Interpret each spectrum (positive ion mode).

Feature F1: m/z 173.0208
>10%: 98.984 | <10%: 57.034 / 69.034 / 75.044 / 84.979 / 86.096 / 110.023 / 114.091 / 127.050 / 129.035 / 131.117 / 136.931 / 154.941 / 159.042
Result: The ion is C3H10O6P+. This ion alone may not settle the call. Estimated probability 0.97. Retention time: 96 s.
Peaks: 98.984 = H4O4P+ (C3H6O2 lost)

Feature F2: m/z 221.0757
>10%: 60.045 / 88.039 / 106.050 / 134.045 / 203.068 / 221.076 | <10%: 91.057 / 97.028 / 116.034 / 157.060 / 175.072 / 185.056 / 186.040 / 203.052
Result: Ion C7H13N2O6+, likely [M+H]+ of C7H12N2O6; structure open. Class: Carboxylic acids and derivatives. Estimated probability 0.97. Retention time: 97 s.
Possible structures for C7H12N2O6 [M+H]+ (probability): H-ser-asp-oh, NC(CO)C(=O)NC(CC(=O)O)C(=O)O, p=0.48 | something else, p=0.52
Peaks: 60.045 = C2H6NO+ | 88.039 = C3H6NO2+ | 106.050 = C3H8NO3+ | 134.045 = C4H8NO4+ (C3H5NO2 lost) | 221.076 = C7H13N2O6+ (precursor)

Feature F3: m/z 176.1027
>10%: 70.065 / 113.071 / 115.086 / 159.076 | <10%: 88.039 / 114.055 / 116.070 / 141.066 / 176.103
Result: Level 2: Citrulline | C6H13N3O3 | [M+H]+ | NC(=O)NCCCC(N)C(=O)O. Belongs to Carboxylic acids and derivatives. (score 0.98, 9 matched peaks). Retention time: 97 s.
Peaks: 70.065 = C4H8N+ | 113.071 = C5H9N2O+ (CH5NO2 lost) | 114.055 = C5H8NO2+ (CH6N2O lost) | 115.086 = C5H11N2O+ (CH3NO2 lost) | 116.070 = C5H10NO2+ from *CCCC(N)C(=O)O | 141.066 = C6H9N2O2+ (H2O + NH3 lost) | 159.076 = C6H11N2O3+ (NH3 lost) | 176.103 = C6H14N3O3+ (precursor)

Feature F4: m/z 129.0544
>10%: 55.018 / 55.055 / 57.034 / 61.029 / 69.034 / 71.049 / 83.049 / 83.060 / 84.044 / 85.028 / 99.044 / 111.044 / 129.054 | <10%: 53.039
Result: The ion is C6H9O3+. Estimated probability 1.00. Retention time: 97 s.
Peaks: 53.039 = C4H5+ (C2H4O3 lost) | 55.018 = C3H3O+ (C3H6O2 lost) | 55.055 = C4H7+ (C2H2O3 lost) | 57.034 = C3H5O+ (C3H4O2 lost) | 61.029 = C2H5O2+ (C4H4O lost) | 69.034 = C4H5O+ (C2H4O2 lost) | 71.049 = C4H7O+ (C2H2O2 lost) | 83.049 = C5H7O+ (CH2O2 lost) | 85.028 = C4H5O2+ (C2H4O lost) | 99.044 = C5H7O2+ (CH2O lost) | 111.044 = C6H7O2+ (H2O lost) | 129.054 = C6H9O3+ (precursor)

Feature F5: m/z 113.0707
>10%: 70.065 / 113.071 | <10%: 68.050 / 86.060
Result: The ion is C5H9N2O+. May be an in-source fragment. Estimated probability 1.00. Retention time: 98 s.
Peaks: 70.065 = C4H8N+ (HNCO lost) | 86.060 = C4H8NO+ (HCN lost) | 113.071 = C5H9N2O+ (precursor)

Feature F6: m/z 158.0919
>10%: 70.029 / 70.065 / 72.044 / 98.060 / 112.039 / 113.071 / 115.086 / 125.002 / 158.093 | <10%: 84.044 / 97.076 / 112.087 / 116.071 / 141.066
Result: The ion is C6H12N3O2+. Estimated probability 1.00. Retention time: 101 s.
Peaks: 70.029 = C3H4NO+ (C3H8N2O lost) | 70.065 = C4H8N+ (C2H4N2O2 lost) | 72.044 = C3H6NO+ (C3H6N2O lost) | 84.044 = C4H6NO+ (C2H6N2O lost) | 97.076 = C5H9N2+ (CH3NO2 lost) | 98.060 = C5H8NO+ (CH4N2O lost) | 112.039 = C5H6NO2+ (CH6N2 lost) | 112.087 = C5H10N3+ (CH2O2 lost) | 113.071 = C5H9N2O+ (CH3NO lost) | 115.086 = C5H11N2O+ (HNCO lost) | 116.071 = C5H10NO2+ (CH2N2 lost) | 141.066 = C6H9N2O2+ (NH3 lost) | 158.093 = C6H12N3O2+ (precursor)

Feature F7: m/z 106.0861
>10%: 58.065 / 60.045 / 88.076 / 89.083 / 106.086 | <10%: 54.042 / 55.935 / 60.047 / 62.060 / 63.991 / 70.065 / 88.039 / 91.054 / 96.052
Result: Ion C4H12NO2+, likely [M+H]+ of C4H11NO2; structure open. Estimated probability 0.89. Retention time: 103 s.
Possible structures for C4H11NO2 [M+H]+ (probability): 2-hydroxy-N,N-dimethylethanamine oxide, C[N+](C)([O-])CCO, p=0.30 | something else, p=0.70
Peaks: 58.065 = C3H8N+ (CH4O2 lost) | 60.045 = C2H6NO+ (C2H6O lost) | 70.065 = C4H8N+ (2 H2O lost) | 88.076 = C4H10NO+ (H2O lost) | 106.086 = C4H12NO2+ (precursor)

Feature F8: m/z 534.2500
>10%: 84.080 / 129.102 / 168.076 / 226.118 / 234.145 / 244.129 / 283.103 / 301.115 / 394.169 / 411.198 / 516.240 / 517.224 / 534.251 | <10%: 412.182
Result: Ion formula probably C20H36N7O10+. Estimated probability 0.73. Retention time: 103 s.
Possible structures for C20H35N7O10 [M+H]+ (probability): CC(NC(=O)C(N)CC(N)=O)C(=O)NC(CC(=O)O)C(=O)NC(CCCCN)C(=O)NC(CO)C(=O)O (in silico), p=0.07 | CC(O)C(=O)NC(CC(N)=O)C(=O)NC(CCCCN)C(=O)NC(CC(N)=O)C(=O)NC(CO)C(=O)O (in silico), p=0.03 | NCCCCC(NC(=O)C(CCC(N)=O)NC(=O)C(CC(=O)O)NC(=O)CN)C(=O)NC(CO)C(=O)O (in silico), p=0.03 | something else, p=0.87
Peaks: 84.080 = C5H10N+ | 129.102 = C6H13N2O+ | 168.076 = C7H10N3O2+ | 226.118 = C10H16N3O3+ | 234.145 = C9H20N3O4+ | 244.129 = C10H18N3O4+ | 283.103 = C11H15N4O5+ | 394.169 = C16H28NO10+ | 412.182 = C17H26N5O7+ | 516.240 = C20H34N7O9+ (H2O lost) | 517.224 = C20H33N6O10+ (NH3 lost) | 534.251 = C20H36N7O10+ (precursor)

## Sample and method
Sample origin: Homo sapiens
Preparation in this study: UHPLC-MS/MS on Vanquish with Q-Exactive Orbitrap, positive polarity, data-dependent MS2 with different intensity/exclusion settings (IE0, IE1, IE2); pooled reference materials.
Material: saliva
Method: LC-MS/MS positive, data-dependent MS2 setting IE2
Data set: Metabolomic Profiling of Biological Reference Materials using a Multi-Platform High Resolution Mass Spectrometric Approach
Keywords: Metabolomics, Biofluid
Repository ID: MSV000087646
